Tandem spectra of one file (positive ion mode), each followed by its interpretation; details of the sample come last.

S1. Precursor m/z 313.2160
MAIN PEAKS [> 10 %]:
313.2156 [C21H29O2+ precursor] 135.0807 [C9H11O+] 147.1172 [C11H15+] 93.0701 [C7H9+] 145.1016 [C11H13+] 281.1905 [C20H25O+ (CH4O lost)] 91.0544 [C7H7+] 119.0859 [C9H11+] 129.0699 [C10H9+] 171.1171 [C13H15+] 157.1016 [C12H13+] 263.1793 [C20H23+ (CH6O2 lost)] 131.0857 [C10H11+] 105.0700 [C8H9+] 239.1794 [C18H23+ (C3H6O2 lost)] 133.1014 [C10H13+] 143.0858 [C11H11+] 185.1333 [C14H17+] 169.1015 [C13H13+] 117.0699 [C9H9+] 95.0856 [C7H11+] 79.0545 [C6H7+]
ID: The ion is C21H29O2+. Estimated probability 1.00. RT 11.0 min.

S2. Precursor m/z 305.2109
MAIN PEAKS [> 10 %]:
91.0544 [C7H7+] 79.0545 [C6H7+] 93.0701 [C7H9+] 105.0701 [C8H9+] 305.2106 [C19H29O3+ precursor] 81.0702 [C6H9+] 133.1014 [C10H13+] 95.0857 [C7H11+] 107.0857 [C8H11+] 121.1014 [C9H13+] 131.0857 [C10H11+] 119.0857 [C9H11+] 171.1171 [C13H15+] 145.1015 [C11H13+] 95.0492 [C6H7O+] 117.0702 [C9H9+] 147.1171 [C11H15+]
OTHER PEAKS [≤ 10 %]:
213.1642 [C16H21+ (C3H8O3 lost)] 135.1168 [C10H15+] 109.1013 [C8H13+] 143.0859 [C11H11+] 129.0701 [C10H9+]
ID: The ion is C19H29O3+. Estimated probability 0.99. RT 11.0 min.

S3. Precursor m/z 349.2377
MAIN PEAKS [> 10 %]:
261.1851 [C17H25O2+ (C4H8O2 lost)] 317.2113 [C20H29O3+ (CH4O lost)] 163.0757 [C10H11O2+] 231.1594 [C12H23O4+] 135.1170 [C10H15+] 153.1276 [C10H17O+] 349.2380 [C21H33O4+ precursor] 175.1120 [C12H15O+]
OTHER PEAKS [≤ 10 %]:
149.0964 [C10H13O+] 163.1120 [C11H15O+] 289.2162 [C19H29O2+ (C2H4O2 lost)] 107.0857 [C8H11+] 93.0701 [C7H9+] 97.0650 [C6H9O+] 137.0963 [C9H13O+] 81.0702 165.0913 79.0546 121.1014 95.0857 145.1014 109.0649
ID: The ion is C21H33O4+. Estimated probability 1.00. RT 11.0 min.

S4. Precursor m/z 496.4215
MAIN PEAKS [> 10 %]:
89.0598 133.0861 283.1751 [C12H27O7+] 177.1125
OTHER PEAKS [≤ 10 %]:
239.1489 195.1230 107.0706
ID: Ion C26H58NO7+, likely [M+NH4]+ of C26H54O7; structure open. Class: Organooxygen compounds. Estimated probability 0.92. RT 11.2 min.
Candidates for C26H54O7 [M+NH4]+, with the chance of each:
0.30 3,6,9,12,15,18-Hexaoxadotriacontan-1-ol, CCCCCCCCCCCCCCOCCOCCOCCOCCOCCOCCO
0.07 CCCCCCCCCCCCC(C)OCCOCCOCCOCCOCCOCCO (in silico)
0.63 something else

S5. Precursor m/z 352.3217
MAIN PEAKS [> 10 %]:
242.2845 [C16H36N+] 111.0442 [C6H7O2+] 240.2687 [C16H34N+]
OTHER PEAKS [≤ 10 %]:
352.3218 [C22H42NO2+ precursor] 130.1592 [C8H20N+] 264.2036
ID: The ion is C22H42NO2+. Estimated probability 1.00. RT 11.2 min.

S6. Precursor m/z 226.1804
MAIN PEAKS [> 10 %]:
173.1328 [C13H17+ (2 H2O + NH3 lost)] 81.0701 [C6H9+] 95.0857 [C7H11+] 107.0857 [C8H11+] 131.0857 [C10H11+ (C3H13NO2 lost)] 226.1806 [C13H24NO2+ precursor] 93.0700 [C7H9+] 163.1485 [C12H19+ (CH5NO2 lost)] 117.9798 161.9698 79.0545 [C6H7+] 191.1433 [C13H19O+ (H2O + NH3 lost)] 149.1328 [C11H17+ (C2H7NO2 lost)] 209.1539 [C13H21O2+ (NH3 lost)] 121.1015 [C9H13+] 83.0858 [C6H11+] 147.1169 [C11H15+ (C2H9NO2 lost)] 91.0544 [C7H7+] 180.1750 [C12H22N+ (CH2O2 lost)] 109.1013 [C8H13+] 97.0649 [C6H9O+] 111.0805 [C7H11O+]
ID: Level 3: related to the [M+H-H2O]+ ion of Brassylic acid, O=C(O)CCCCCCCCCCCC(=O)O, with +HN -O (-0.9840 Da). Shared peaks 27, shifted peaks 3. Ion formula C13H24NO2+. The link is tentative. RT 11.3 min.

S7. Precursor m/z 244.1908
MAIN PEAKS [> 10 %]:
163.1484 [C12H19+ (CH7NO3 lost)] 181.1590 [C12H21O+ (CH5NO2 lost)] 97.1012 [C7H13+] 83.0858 [C6H11+] 81.0701 [C6H9+] 95.0856 [C7H11+] 121.1013 [C9H13+] 107.0856 [C8H11+] 244.1907 [C13H26NO3+ precursor] 111.0806 [C7H11O+] 226.1798 [C13H24NO2+ (H2O lost)]
OTHER PEAKS [≤ 10 %]:
93.0701 [C7H9+] 97.0651 [C6H9O+] 198.1856 [C12H24NO+ (CH2O2 lost)] 109.1013 [C8H13+] 99.0807 [C6H11O+] 209.1543 [C13H21O2+ (H2O + NH3 lost)] 125.0965 [C8H13O+] 180.1754 [C12H22N+ (CH2O2 + H2O lost)] 123.1172 [C9H15+] 154.8154 135.1167
ID: The ion is C13H26NO3+. Estimated probability 1.00. RT 11.4 min.

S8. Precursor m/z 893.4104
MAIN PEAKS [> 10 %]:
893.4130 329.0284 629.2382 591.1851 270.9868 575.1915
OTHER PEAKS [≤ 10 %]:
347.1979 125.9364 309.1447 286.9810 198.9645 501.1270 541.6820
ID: Unassigned. RT 12.2 min.

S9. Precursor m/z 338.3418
MAIN PEAKS [> 10 %]:
338.3422 [C22H44NO+ precursor] 97.1014 [C7H13+] 83.0858 [C6H11+] 321.3149 [C22H41O+ (NH3 lost)] 303.3048 [C22H39+ (H2O + NH3 lost)] 95.0857 [C7H11+] 135.1171 [C10H15+] 81.0701 [C6H9+] 121.1013 [C9H13+] 109.1014 [C8H13+] 114.0914 [C6H12NO+] 111.1168 [C8H15+] 100.0758 [C5H10NO+] 149.1329 [C11H17+] 97.0650 [C6H9O+] 85.1014 [C6H13+] 107.0857 [C8H11+] 93.0701 [C7H9+] 123.1166 [C9H15+] 125.0963 [C8H13O+] 111.0807 [C7H11O+] 163.1484 [C12H19+]
ID: Ion C22H44NO+, likely [M+H]+ of C22H43NO; structure open. Class: Fatty Acyls. Estimated probability 0.95. RT 12.4 min.

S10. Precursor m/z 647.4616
MAIN PEAKS [> 10 %]:
647.4609 [C35H64N2NaO7+ precursor] 560.4287 [C32H59NNaO5+ (C3H5NO2 lost)] 407.2519 [C20H36N2NaO5+]
OTHER PEAKS [≤ 10 %]:
128.0319 [C3H7NNaO3+] 320.2202 [C17H31NNaO3+] 311.2571 [C17H36NaO3+] 83.0856 [C6H11+] 421.2642 97.1013 [C7H13+] 631.9449 405.1576 120.0044 198.8286
ID: Ion C35H64N2NaO7+, likely [M+Na]+ of C35H64N2O7; structure open. Class: Carboxylic acids and derivatives. Estimated probability 0.96. RT 12.6 min.
Candidates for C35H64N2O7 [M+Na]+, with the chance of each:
0.25 CCCCCC=CCCCCCCCC(=O)OC(CCCCCCC)CCCCCCC(=O)NCC(=O)NC(CO)C(=O)O
0.11 CC(C)CCCCCCCC=CCCC(=O)OC(CCCCCCCCCC(C)C)CC(=O)NCC(=O)NC(CO)C(=O)O (in silico)
0.64 something else

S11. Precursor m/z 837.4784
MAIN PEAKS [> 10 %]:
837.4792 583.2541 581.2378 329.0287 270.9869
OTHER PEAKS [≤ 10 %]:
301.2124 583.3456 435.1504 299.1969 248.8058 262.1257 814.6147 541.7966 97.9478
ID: Unassigned. RT 12.8 min.

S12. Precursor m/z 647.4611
MAIN PEAKS [> 10 %]:
647.4606 [C35H64N2NaO7+ precursor] 560.4295 421.2679 [C21H38N2NaO5+]
OTHER PEAKS [≤ 10 %]:
128.0319 [C3H7NNaO3+] 629.4479 407.2513 [C20H36N2NaO5+] 542.4168 334.2353 [C18H33NNaO3+] 405.8235 82.9226
ID: Ion C35H64N2NaO7+, likely [M+Na]+ of C35H64N2O7; structure open. Class: Carboxylic acids and derivatives. Estimated probability 0.99. RT 12.8 min.
Candidates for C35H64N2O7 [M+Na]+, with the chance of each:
0.22 CCCCC=CCCCCCCCC(=O)OC(CCCCCCCC)CCCCCCC(=O)NCC(=O)NC(CO)C(=O)O
0.09 CC(C)CCCCCCCC=CCCC(=O)OC(CCCCCCCCCC(C)C)CC(=O)NCC(=O)NC(CO)C(=O)O (in silico)
0.05 CCCCCC=CCCCCCCCC(=O)OC(CCCCCCC)CCCCCCC(=O)NCC(=O)NC(CO)C(=O)O
0.64 something else

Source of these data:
Sample origin: Pseudo-nitzschia delicatissima
Mass spectrometer: Q-Exactive
Study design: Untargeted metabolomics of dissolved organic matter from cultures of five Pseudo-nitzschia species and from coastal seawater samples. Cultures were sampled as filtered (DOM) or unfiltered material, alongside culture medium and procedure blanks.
Material: culture dissolved organic matter
Extract: unfiltered
Data set: Pseudonitzschia Metabolomes
Accession: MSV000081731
